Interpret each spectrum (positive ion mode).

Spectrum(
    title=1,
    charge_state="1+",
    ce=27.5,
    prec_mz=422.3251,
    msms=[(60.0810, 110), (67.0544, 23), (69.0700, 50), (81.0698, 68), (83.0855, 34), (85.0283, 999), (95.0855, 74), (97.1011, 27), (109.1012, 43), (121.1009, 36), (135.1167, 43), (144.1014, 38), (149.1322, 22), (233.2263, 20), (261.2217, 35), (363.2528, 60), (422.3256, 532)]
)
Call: Level 3: CAR 18:3 | C25H43NO4 | [M+H]+. Retention 5.1 min.
Peaks: 60.0810: C3H10N+; 69.0700: C5H9+; 81.0698: C6H9+; 85.0283: C4H5O2+; 95.0855: C7H11+; 109.1012: C8H13+; 135.1167: C10H15+; 363.2528: C22H35O4+ loss of C3H9N; 422.3256: C25H44NO4+ precursor

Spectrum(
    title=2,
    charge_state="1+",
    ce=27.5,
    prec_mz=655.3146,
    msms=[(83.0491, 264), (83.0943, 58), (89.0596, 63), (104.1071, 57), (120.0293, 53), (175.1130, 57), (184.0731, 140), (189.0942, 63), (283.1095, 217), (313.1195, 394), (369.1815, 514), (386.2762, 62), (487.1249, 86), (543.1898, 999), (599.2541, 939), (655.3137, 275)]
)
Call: Level 4: C32H40F2N8O5 | [M+H]+. Retention 5.1 min.
Peaks: 83.0491: C5H7O+; 104.1071: C5H14NO+; 120.0293: C3H6NO4+; 175.1130: C9H16FO2+; 189.0942: C7H11F2N4+; 543.1898: C24H25F2N8O5+ loss of C8H16; 599.2541: C28H33F2N8O5+ loss of C4H8; 655.3137: C32H41F2N8O5+ precursor

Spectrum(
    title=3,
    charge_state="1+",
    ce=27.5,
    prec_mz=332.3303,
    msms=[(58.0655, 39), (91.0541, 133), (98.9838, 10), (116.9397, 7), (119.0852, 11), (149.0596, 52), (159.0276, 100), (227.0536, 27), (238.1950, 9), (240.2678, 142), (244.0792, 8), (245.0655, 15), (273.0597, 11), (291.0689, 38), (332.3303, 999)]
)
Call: Benzyl-dimethyl-tetradecylammonium, CCCCCCCCCCCCCC[N+](C)(C)Cc1ccccc1 or a close isomer (C23H42N, [M]+). Confidence 0.91. Retention 5.1 min.
Possible structures for C23H42N [M]+ (probability): Benzyl-dimethyl-tetradecylammonium, CCCCCCCCCCCCCC[N+](C)(C)Cc1ccccc1 91%; none of these 9%
Peaks: 58.0655: C3H8N+; 91.0541: C7H7+; 119.0852: C9H11+; 240.2678: C16H34N+ loss of C7H8; 332.3303: C23H42N+ precursor

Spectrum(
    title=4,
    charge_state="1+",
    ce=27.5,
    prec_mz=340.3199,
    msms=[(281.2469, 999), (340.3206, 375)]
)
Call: Ion formula C21H42NO2+; adduct and structure open. Class: Organonitrogen compounds. Confidence 0.97. Retention 5.2 min.
Peaks: 281.2469: C18H33O2+ loss of C3H9N; 340.3206: C21H42NO2+ precursor

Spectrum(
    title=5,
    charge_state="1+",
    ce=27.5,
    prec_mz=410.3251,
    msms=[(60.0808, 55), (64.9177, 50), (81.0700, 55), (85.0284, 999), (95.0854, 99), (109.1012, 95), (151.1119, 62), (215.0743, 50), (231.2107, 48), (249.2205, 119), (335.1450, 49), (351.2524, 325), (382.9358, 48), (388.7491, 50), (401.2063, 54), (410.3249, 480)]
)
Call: Ion formula C24H44NO4+; adduct and structure open. Class: Fatty Acyls. Confidence 0.94. Retention 5.2 min.
Peaks: 60.0808: C3H10N+; 81.0700: C6H9+; 85.0284: C4H5O2+; 95.0854: C7H11+; 109.1012: C8H13+; 151.1119: C10H15O+; 231.2107: C17H27+ loss of C7H17NO4; 249.2205: C17H29O+ loss of C7H15NO3; 351.2524: C21H35O4+ loss of C3H9N; 410.3249: C24H44NO4+ precursor

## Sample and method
MS platform: Thermo Q Exactive Orbitrap
Run type: pooled QC
Method: positive mode
Sample: chromatography: Reversed phase; Imtakt Cadenza CD-C18 (150 x 2.1mm, 3um); treatment: High Fat Diet; sample source: Heart
Dataset: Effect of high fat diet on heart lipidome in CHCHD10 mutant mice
